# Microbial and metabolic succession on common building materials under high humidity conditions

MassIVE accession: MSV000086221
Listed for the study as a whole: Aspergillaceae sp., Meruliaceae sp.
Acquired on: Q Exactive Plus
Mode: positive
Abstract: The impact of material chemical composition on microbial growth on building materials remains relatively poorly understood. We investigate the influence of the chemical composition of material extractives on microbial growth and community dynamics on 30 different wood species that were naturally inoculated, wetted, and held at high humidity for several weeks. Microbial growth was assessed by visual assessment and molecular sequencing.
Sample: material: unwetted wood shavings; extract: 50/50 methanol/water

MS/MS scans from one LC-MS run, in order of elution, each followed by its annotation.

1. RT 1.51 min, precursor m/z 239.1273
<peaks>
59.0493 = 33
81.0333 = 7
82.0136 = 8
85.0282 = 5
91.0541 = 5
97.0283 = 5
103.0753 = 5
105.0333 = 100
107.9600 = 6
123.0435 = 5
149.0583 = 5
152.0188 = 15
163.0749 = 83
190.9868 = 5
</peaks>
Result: Ion C13H19O4+, likely [M+H]+ of C13H18O4; structure open.
Annotated peaks: 163.0749 C10H11O2+ loss of C3H8O2; 123.0435 C7H7O2+; 105.0333 C7H5O+; 103.0753 C5H11O2+; 97.0283 C5H5O2+; 91.0541 C7H7+; 85.0282 C4H5O2+; 81.0333 C5H5O+; 59.0493 C3H7O+
Ranked candidates for C13H18O4 [M+H]+: 2-[2-(2-methoxyethoxy)ethoxy]-1-phenylethanone, COCCOCCOCC(=O)c1ccccc1 14%; 1-(2-hydroxypropoxy)propan-2-yl benzoate, CC(O)COCC(C)OC(=O)c1ccccc1 9%; other 77%

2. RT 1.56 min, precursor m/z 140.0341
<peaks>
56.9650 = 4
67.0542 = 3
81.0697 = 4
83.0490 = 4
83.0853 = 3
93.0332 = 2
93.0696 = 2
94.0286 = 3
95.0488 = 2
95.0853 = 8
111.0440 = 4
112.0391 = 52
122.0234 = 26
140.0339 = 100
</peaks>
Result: The ion is C6H6NO3+. May be an in-source fragment.
Annotated peaks: 140.0339 C6H6NO3+ (precursor); 122.0234 C6H4NO2+ loss of H2O; 112.0391 C5H6NO2+ loss of CO; 94.0286 C5H4NO+ loss of CH2O2

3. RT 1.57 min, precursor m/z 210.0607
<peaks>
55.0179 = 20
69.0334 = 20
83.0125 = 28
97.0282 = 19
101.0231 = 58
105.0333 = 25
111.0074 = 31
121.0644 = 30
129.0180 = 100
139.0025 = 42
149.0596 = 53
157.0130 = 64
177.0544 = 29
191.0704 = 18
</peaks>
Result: Ion C6H12NO7+, likely [M+NH4]+ of C6H8O7; structure open.
Annotated peaks: 157.0130 C6H5O5+ loss of 2 H2O + NH3; 129.0180 C5H5O4+ loss of CH7NO3; 111.0074 C5H3O3+ loss of CH9NO4; 101.0231 C4H5O3+; 97.0282 C5H5O2+; 83.0125 C4H3O2+; 69.0334 C4H5O+; 55.0179 C3H3O+
Ranked candidates for C6H8O7 [M+NH4]+: 4,5-dehydro-glucuronic acid, O=C(O)C1=C(O)C(O)C(O)C(O)O1 7%; Citric acid, O=C(O)CC(O)(CC(=O)O)C(=O)O 7%; 5-dehydro-4-deoxy-glucaric acid, O=C(O)C(=O)CC(O)C(O)C(=O)O 6%; Isocitric acid, O=C(O)CC(C(=O)O)C(O)C(=O)O 6%; Glucaro-1,4-lactone, O=C1OC(C(O)C(=O)O)C(O)C1O 3%; other 71%

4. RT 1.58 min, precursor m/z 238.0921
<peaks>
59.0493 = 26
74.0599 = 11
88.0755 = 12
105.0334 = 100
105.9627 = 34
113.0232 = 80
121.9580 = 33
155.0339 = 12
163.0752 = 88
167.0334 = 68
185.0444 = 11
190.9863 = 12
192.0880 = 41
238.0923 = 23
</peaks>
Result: Ion C8H16NO7+, likely [M+NH4]+ of C8H12O7; structure open.
Annotated peaks: 238.0923 C8H16NO7+ (precursor); 185.0444 C8H9O5+ loss of 2 H2O + NH3; 167.0334 C8H7O4+ loss of H9NO3; 155.0339 C7H7O4+ loss of CH9NO3; 113.0232 C5H5O3+; 105.0334 C7H5O+; 59.0493 C3H7O+

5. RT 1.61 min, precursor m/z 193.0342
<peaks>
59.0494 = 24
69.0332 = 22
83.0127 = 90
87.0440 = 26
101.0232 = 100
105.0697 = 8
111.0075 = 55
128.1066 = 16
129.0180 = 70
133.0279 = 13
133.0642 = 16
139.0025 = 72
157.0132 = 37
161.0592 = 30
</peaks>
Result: Ion C6H9O7+, likely [M+H]+ of C6H8O7; structure open.
Annotated peaks: 157.0132 C6H5O5+ loss of 2 H2O; 129.0180 C5H5O4+ loss of CH2O2 + H2O; 111.0075 C5H3O3+ loss of CH6O4; 101.0232 C4H5O3+ loss of C2H4O4; 87.0440 C4H7O2+; 83.0127 C4H3O2+; 69.0332 C4H5O+; 59.0494 C3H7O+
Ranked candidates for C6H8O7 [M+H]+: Citric acid, O=C(O)CC(O)(CC(=O)O)C(=O)O 42%; 2,3,4,5-tetrahydroxy-6-oxohex-2-enoic acid, O=CC(O)C(O)C(O)=C(O)C(=O)O 17%; 2-[(3R)-3,5,5-trihydroxy-2-oxooxolan-3-yl]acetic acid, O=C(O)CC1(O)CC(O)(O)OC1=O 5%; 3,5,6-trihydroxy-4-oxooxane-2-carboxylic acid, O=C1C(O)C(O)OC(C(=O)O)C1O 5%; other 31%

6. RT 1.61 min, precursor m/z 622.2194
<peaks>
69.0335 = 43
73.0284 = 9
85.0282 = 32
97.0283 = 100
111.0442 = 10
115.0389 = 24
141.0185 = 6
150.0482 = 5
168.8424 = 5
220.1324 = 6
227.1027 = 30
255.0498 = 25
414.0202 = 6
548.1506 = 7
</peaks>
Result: Ion C22H40NO19+, likely [M+NH4]+ of C22H36O19; structure open. Class: Organooxygen compounds.
Annotated peaks: 255.0498 C11H11O7+; 220.1324 C13H18NO2+; 141.0185 C6H5O4+; 115.0389 C5H7O3+; 111.0442 C6H7O2+; 97.0283 C5H5O2+; 85.0282 C4H5O2+; 73.0284 C3H5O2+; 69.0335 C4H5O+

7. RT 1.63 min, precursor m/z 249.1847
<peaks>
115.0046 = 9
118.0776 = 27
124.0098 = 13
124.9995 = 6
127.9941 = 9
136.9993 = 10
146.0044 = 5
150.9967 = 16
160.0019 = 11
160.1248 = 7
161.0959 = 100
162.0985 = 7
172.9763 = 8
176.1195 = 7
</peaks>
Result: The ion is C16H25O2+. May be an in-source fragment.
Annotated peaks: 161.0959 C11H13O+ loss of C5H12O; 118.0776 C9H10+•

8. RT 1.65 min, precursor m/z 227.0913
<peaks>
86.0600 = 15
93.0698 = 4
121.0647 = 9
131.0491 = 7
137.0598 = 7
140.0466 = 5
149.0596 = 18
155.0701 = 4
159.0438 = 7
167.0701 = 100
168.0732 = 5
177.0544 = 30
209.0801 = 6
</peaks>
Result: Ion C11H15O5+, likely [M+H]+ of C11H14O5; structure open.
Annotated peaks: 209.0801 C11H13O4+ loss of H2O; 177.0544 C10H9O3+ loss of CH6O2; 167.0701 C9H11O3+ loss of C2H4O2; 159.0438 C10H7O2+ loss of CH8O3; 155.0701 C8H11O3+ loss of C3H4O2; 149.0596 C9H9O2+ loss of C2H6O3; 137.0598 C8H9O2+ loss of C3H6O3; 131.0491 C9H7O+ loss of C2H8O4; 121.0647 C8H9O+; 93.0698 C7H9+

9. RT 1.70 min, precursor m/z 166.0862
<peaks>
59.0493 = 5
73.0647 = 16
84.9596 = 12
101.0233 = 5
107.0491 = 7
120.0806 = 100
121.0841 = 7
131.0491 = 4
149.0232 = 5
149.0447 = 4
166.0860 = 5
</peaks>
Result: The ion is C9H12NO2+.
Annotated peaks: 166.0860 C9H12NO2+ (precursor); 131.0491 C9H7O+ loss of H2O + NH3; 120.0806 C8H10N+ loss of CH2O2; 107.0491 C7H7O+ loss of C2H5NO; 73.0647 C4H9O+ loss of C5H3NO; 59.0493 C3H7O+

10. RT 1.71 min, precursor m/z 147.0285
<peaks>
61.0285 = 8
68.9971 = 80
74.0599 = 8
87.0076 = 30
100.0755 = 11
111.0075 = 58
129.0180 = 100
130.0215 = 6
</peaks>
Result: The ion is C5H7O5+. May be an in-source fragment.
Annotated peaks: 129.0180 C5H5O4+ loss of H2O; 111.0075 C5H3O3+ loss of 2 H2O; 87.0076 C3H3O3+ loss of C2H4O2; 68.9971 C3HO2+ loss of C2H6O3; 61.0285 C2H5O2+ loss of C3H2O3

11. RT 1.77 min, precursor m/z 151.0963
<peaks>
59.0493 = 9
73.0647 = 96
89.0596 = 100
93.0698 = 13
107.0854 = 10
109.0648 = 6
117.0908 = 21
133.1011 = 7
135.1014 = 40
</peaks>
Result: Ion C6H15O4+, likely [M+H]+ of C6H14O4; structure open.
Annotated peaks: 89.0596 C4H9O2+ loss of C2H6O2; 73.0647 C4H9O+ loss of C2H6O3; 59.0493 C3H7O+ loss of C3H8O3
Ranked candidates for C6H14O4 [M+H]+: Triethylene glycol, OCCOCCOCCO 37%; 1-ethoxy-2-(2-hydroperoxyethoxy)ethane, CCOCCOCCOO 13%; other 50%

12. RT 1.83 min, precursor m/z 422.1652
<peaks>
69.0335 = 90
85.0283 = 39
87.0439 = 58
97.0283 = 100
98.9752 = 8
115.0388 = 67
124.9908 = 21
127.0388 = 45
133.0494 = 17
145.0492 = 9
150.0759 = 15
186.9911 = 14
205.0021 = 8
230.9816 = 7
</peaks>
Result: Level 3: related to the [M+NH4]+ ion of Darendoside A, OCC1OC(OCCc2ccc(O)cc2)C(OC2OCC(O)(CO)C2O)C(O)C1O, with -C2H4 (-28.0313 Da). Likely C17H24O11, observed as [M+NH4]+. Treat the relationship as a lead only.
Annotated peaks: 150.0759 C5H12NO4+; 145.0492 C6H9O4+; 133.0494 C5H9O4+; 127.0388 C6H7O3+; 115.0388 C5H7O3+; 97.0283 C5H5O2+; 87.0439 C4H7O2+; 85.0283 C4H5O2+; 69.0335 C4H5O+

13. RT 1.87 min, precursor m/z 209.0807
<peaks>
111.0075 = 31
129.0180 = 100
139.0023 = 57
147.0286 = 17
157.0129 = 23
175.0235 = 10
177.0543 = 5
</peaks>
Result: The ion is C11H13O4+.
Annotated peaks: 177.0543 C10H9O3+ loss of CH4O; 129.0180 C5H5O4+ loss of C6H8; 111.0075 C5H3O3+ loss of C6H10O

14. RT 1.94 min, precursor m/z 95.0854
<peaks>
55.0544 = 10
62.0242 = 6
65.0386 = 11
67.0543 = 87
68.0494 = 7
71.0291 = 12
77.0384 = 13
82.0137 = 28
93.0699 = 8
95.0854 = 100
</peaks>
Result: The ion is C7H11+. May be an in-source fragment.
Annotated peaks: 95.0854 C7H11+ (precursor); 67.0543 C5H7+ loss of C2H4; 65.0386 C5H5+ loss of C2H6; 55.0544 C4H7+ loss of C3H4

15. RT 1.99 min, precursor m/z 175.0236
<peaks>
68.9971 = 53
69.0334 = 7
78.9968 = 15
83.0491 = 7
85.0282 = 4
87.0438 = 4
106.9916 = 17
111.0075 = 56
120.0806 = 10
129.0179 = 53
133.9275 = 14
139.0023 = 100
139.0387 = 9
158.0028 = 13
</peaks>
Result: The ion is C6H7O6+. Class: Carboxylic acids and derivatives.
Annotated peaks: 129.0179 C5H5O4+ loss of CH2O2; 111.0075 C5H3O3+ loss of CH2O2 + H2O; 87.0438 C4H7O2+ loss of C2O4; 85.0282 C4H5O2+ loss of C2H2O4; 69.0334 C4H5O+; 68.9971 C3HO2+

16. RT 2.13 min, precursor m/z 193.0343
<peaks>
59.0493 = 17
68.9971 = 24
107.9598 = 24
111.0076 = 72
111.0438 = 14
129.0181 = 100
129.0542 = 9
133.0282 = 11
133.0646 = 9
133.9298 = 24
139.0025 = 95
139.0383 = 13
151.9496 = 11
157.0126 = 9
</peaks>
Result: [M+H]+ of C6H8O7. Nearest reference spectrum Citric acid, C(C(=O)O)C(O)(CC(=O)O)C(=O)O; the fit is partial, so an isomer is as likely.
Annotated peaks: 157.0126 C6H5O5+ loss of 2 H2O; 129.0181 C5H5O4+ loss of CH2O2 + H2O; 111.0076 C5H3O3+ loss of CH6O4; 68.9971 C3HO2+

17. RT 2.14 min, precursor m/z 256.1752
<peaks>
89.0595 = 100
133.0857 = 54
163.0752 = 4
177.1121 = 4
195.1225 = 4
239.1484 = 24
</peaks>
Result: C10H22O6, seen as [M+NH4]+; assigned to pentaethylene glycol, OCCOCCOCCOCCOCCO. Class: Organooxygen compounds.
Annotated peaks: 239.1484 C10H23O6+ loss of NH3; 195.1225 C8H19O5+ loss of C2H7NO; 177.1121 C8H17O4+ loss of C2H9NO2; 133.0857 C6H13O3+; 89.0595 C4H9O2+
Ranked candidates for C10H22O6 [M+NH4]+: pentaethylene glycol, OCCOCCOCCOCCOCCO 91%; other 9%

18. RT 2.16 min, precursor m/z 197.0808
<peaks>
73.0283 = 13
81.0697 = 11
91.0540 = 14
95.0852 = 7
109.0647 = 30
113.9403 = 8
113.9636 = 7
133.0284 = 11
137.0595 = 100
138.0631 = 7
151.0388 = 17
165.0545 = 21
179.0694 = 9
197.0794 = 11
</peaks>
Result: The ion is C10H13O4+.
Annotated peaks: 197.0794 C10H13O4+ (precursor); 179.0694 C10H11O3+ loss of H2O; 165.0545 C9H9O3+ loss of CH4O; 151.0388 C8H7O3+ loss of C2H6O; 137.0595 C8H9O2+ loss of C2H4O2; 133.0284 C8H5O2+ loss of C2H8O2; 109.0647 C7H9O+ loss of C3H4O3; 95.0852 C7H11+; 91.0540 C7H7+; 81.0697 C6H9+; 73.0283 C3H5O2+

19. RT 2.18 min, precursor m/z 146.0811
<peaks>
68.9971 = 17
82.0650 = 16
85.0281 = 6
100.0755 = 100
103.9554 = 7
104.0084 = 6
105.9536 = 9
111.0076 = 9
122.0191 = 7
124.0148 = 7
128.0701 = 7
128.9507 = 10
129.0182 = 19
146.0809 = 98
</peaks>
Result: Ion C6H12NO3+, likely [M+H]+ of C6H11NO3; structure open. Class: Carboxylic acids and derivatives.
Annotated peaks: 146.0809 C6H12NO3+ (precursor); 128.0701 C6H10NO2+ loss of H2O; 100.0755 C5H10NO+ loss of CH2O2; 85.0281 C4H5O2+ loss of C2H7NO; 82.0650 C5H8N+ loss of CH2O2 + H2O; 68.9971 C3HO2+ loss of C3H11NO

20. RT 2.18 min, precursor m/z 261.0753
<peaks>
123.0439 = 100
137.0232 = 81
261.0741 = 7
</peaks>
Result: Ion C14H13O5+, likely [M+H]+ of C14H12O5; structure open. Class: Stilbenes.
Annotated peaks: 261.0741 C14H13O5+ (precursor); 137.0232 C7H5O3+; 123.0439 C7H7O2+

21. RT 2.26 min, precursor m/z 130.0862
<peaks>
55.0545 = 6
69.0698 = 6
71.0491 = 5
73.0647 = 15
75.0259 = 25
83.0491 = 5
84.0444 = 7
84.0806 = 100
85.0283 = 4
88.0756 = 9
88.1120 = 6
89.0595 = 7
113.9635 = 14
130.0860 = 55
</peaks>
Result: Ion C6H12NO2+, likely [M+H]+ of C6H11NO2; structure open.
Annotated peaks: 130.0860 C6H12NO2+ (precursor); 89.0595 C4H9O2+ loss of C2H3N; 88.0756 C4H10NO+ loss of C2H2O; 85.0283 C4H5O2+ loss of C2H7N; 84.0806 C5H10N+ loss of CH2O2; 84.0444 C4H6NO+ loss of C2H6O; 83.0491 C5H7O+ loss of CH5NO; 73.0647 C4H9O+ loss of C2H3NO; 71.0491 C4H7O+ loss of C2H5NO; 69.0698 C5H9+ loss of CH3NO2; 55.0545 C4H7+ loss of C2H5NO2

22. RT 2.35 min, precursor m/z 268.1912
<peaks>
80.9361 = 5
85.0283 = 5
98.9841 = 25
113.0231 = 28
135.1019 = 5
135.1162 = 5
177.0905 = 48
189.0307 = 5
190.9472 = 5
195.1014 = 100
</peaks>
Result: The ion is C15H26NO3+.
Annotated peaks: 195.1014 C11H15O3+ loss of C4H11N; 135.1162 C10H15+; 135.1019 C6H15O3+; 113.0231 C5H5O3+; 85.0283 C4H5O2+

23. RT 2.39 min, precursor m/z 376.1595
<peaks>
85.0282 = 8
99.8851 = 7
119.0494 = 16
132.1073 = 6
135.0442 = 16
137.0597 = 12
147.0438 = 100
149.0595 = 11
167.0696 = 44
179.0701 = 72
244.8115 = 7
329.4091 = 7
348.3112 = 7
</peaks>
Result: Ion C16H26NO9+, likely [M+NH4]+ of C16H22O9; structure open.
Annotated peaks: 179.0701 C10H11O3+; 167.0696 C9H11O3+; 149.0595 C9H9O2+; 147.0438 C9H7O2+; 137.0597 C8H9O2+; 135.0442 C8H7O2+; 119.0494 C8H7O+; 85.0282 C4H5O2+
Ranked candidates for C16H22O9 [M+NH4]+: COc1cc(C2OC3OC(CO)C(O)C(O)C3OC2CO)ccc1O 4%; COc1cc(C2OC2CO)ccc1OC1OC(CO)C(O)C(O)C1O (in silico) 4%; COc1cc(C2OC3C(OC2CO)OC(CO)C(O)C3O)ccc1O 3%; other 89%

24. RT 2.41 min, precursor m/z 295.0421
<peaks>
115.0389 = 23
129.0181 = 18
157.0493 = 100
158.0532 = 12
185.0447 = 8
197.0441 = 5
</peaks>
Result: The ion is C11H12NaO8+. Another ion of the same compound would help confirm this.
Annotated peaks: 197.0441 C9H9O5+ loss of C2H3NaO3; 185.0447 C8H9O5+; 157.0493 C7H9O4+; 129.0181 C5H5O4+; 115.0389 C5H7O3+

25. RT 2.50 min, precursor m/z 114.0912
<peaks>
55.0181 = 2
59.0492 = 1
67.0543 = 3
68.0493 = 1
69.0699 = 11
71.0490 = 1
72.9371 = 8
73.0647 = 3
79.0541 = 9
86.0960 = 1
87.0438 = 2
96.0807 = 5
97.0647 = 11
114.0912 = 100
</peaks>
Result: The ion is C6H12NO+.
Annotated peaks: 114.0912 C6H12NO+ (precursor); 97.0647 C6H9O+ loss of NH3; 96.0807 C6H10N+ loss of H2O; 86.0960 C5H12N+ loss of CO; 79.0541 C6H7+ loss of H2O + NH3; 73.0647 C4H9O+ loss of C2H3N; 71.0490 C4H7O+ loss of C2H5N; 69.0699 C5H9+ loss of CH3NO; 68.0493 C4H6N+ loss of C2H6O; 67.0543 C5H7+ loss of CH5NO; 59.0492 C3H7O+ loss of C3H5N; 55.0181 C3H3O+ loss of C3H9N

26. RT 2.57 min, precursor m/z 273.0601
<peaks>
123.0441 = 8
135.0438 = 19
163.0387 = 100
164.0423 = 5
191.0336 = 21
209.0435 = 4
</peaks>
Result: Ion C11H13O8+, likely [M+H]+ of C11H12O8; structure open.
Annotated peaks: 209.0435 C10H9O5+ loss of CH2O2 + H2O; 191.0336 C10H7O4+ loss of CH6O4; 163.0387 C9H7O3+; 135.0438 C8H7O2+; 123.0441 C7H7O2+
Ranked candidates for C11H12O8 [M+H]+: Fukiic acid, O=C(O)C(O)C(O)(Cc1ccc(O)c(O)c1)C(=O)O 36%; other 64%

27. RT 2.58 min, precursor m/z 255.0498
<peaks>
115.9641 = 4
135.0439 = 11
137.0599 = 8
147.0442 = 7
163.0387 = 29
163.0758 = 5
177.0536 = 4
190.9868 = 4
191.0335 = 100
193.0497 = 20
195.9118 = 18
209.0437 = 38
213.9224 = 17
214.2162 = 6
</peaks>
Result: Ion C11H11O7+, likely [M+H]+ of C11H10O7; structure open.
Annotated peaks: 209.0437 C10H9O5+ loss of CH2O2; 193.0497 C10H9O4+ loss of CH2O3; 191.0335 C10H7O4+ loss of CH2O2 + H2O; 177.0536 C10H9O3+ loss of CH2O4; 163.0387 C9H7O3+ loss of C2H4O4; 147.0442 C9H7O2+; 137.0599 C8H9O2+; 135.0439 C8H7O2+

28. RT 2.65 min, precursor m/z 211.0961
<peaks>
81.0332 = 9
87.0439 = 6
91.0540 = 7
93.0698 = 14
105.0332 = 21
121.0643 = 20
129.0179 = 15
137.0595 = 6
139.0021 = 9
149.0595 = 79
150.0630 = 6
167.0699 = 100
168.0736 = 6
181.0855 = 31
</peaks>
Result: The ion is C11H15O4+.
Annotated peaks: 181.0855 C10H13O3+ loss of CH2O; 167.0699 C9H11O3+ loss of C2H4O; 149.0595 C9H9O2+ loss of C2H6O2; 137.0595 C8H9O2+ loss of C3H6O2; 129.0179 C5H5O4+ loss of C6H10; 121.0643 C8H9O+ loss of C3H6O3; 105.0332 C7H5O+; 93.0698 C7H9+; 91.0540 C7H7+; 87.0439 C4H7O2+; 81.0332 C5H5O+

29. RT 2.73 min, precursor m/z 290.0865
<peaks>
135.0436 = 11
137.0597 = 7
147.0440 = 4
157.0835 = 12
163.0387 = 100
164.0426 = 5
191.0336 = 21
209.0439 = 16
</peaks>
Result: The ion is C11H16NO8+.
Annotated peaks: 209.0439 C10H9O5+ loss of CH7NO3; 191.0336 C10H7O4+ loss of CH9NO4; 163.0387 C9H7O3+; 147.0440 C9H7O2+; 137.0597 C8H9O2+; 135.0436 C8H7O2+

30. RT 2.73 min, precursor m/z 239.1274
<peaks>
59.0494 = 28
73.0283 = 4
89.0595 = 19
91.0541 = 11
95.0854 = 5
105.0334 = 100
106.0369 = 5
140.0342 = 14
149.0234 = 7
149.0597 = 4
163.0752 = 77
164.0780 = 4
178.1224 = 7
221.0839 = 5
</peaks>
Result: Ion C13H19O4+, likely [M+H]+ of C13H18O4; structure open.
Annotated peaks: 163.0752 C10H11O2+ loss of C3H8O2; 149.0597 C9H9O2+ loss of C4H10O2; 105.0334 C7H5O+; 95.0854 C7H11+; 91.0541 C7H7+; 89.0595 C4H9O2+; 73.0283 C3H5O2+; 59.0494 C3H7O+
Ranked candidates for C13H18O4 [M+H]+: 2-[2-(2-methoxyethoxy)ethoxy]-1-phenylethanone, COCCOCCOCC(=O)c1ccccc1 14%; 1-(2-hydroxypropoxy)propan-2-yl benzoate, CC(O)COCC(C)OC(=O)c1ccccc1 9%; other 77%

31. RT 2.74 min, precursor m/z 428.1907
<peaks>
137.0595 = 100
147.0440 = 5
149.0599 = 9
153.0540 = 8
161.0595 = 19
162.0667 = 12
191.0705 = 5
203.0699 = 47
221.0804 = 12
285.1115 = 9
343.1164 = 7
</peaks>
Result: Ion C20H30NO9+, likely [M+NH4]+ of C20H26O9; structure open.
Annotated peaks: 343.1164 C19H19O6+ loss of CH11NO3; 285.1115 C17H17O4+; 221.0804 C12H13O4+; 203.0699 C12H11O3+; 191.0705 C11H11O3+; 162.0667 C10H10O2+•; 161.0595 C10H9O2+; 153.0540 C8H9O3+; 149.0599 C9H9O2+; 147.0440 C9H7O2+; 137.0595 C8H9O2+
Ranked candidates for C20H26O9 [M+NH4]+: COc1cc(C(O)C(CO)Oc2ccc(C(O)C(O)CO)cc2OC)ccc1O 49%; other 51%

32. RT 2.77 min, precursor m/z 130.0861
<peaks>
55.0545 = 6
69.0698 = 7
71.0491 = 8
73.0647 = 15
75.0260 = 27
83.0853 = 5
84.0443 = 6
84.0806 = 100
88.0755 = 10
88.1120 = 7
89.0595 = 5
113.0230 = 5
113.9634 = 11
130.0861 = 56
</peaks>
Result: Ion C6H12NO2+, likely [M+H]+ of C6H11NO2; structure open.
Annotated peaks: 130.0861 C6H12NO2+ (precursor); 89.0595 C4H9O2+ loss of C2H3N; 88.0755 C4H10NO+ loss of C2H2O; 84.0806 C5H10N+ loss of CH2O2; 84.0443 C4H6NO+ loss of C2H6O; 73.0647 C4H9O+ loss of C2H3NO; 71.0491 C4H7O+ loss of C2H5NO; 69.0698 C5H9+ loss of CH3NO2; 55.0545 C4H7+ loss of C2H5NO2

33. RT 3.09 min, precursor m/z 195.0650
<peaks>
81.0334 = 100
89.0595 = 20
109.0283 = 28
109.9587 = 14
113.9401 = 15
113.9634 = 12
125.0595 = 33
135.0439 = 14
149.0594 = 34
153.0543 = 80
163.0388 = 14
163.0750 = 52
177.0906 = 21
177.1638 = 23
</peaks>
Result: Ion C10H11O4+, likely [M+H]+ of C10H10O4; structure open.
Annotated peaks: 163.0388 C9H7O3+ loss of CH4O; 153.0543 C8H9O3+ loss of C2H2O; 149.0594 C9H9O2+ loss of CH2O2; 135.0439 C8H7O2+ loss of C2H4O2; 125.0595 C7H9O2+ loss of C3H2O2; 109.0283 C6H5O2+ loss of C4H6O2; 81.0334 C5H5O+
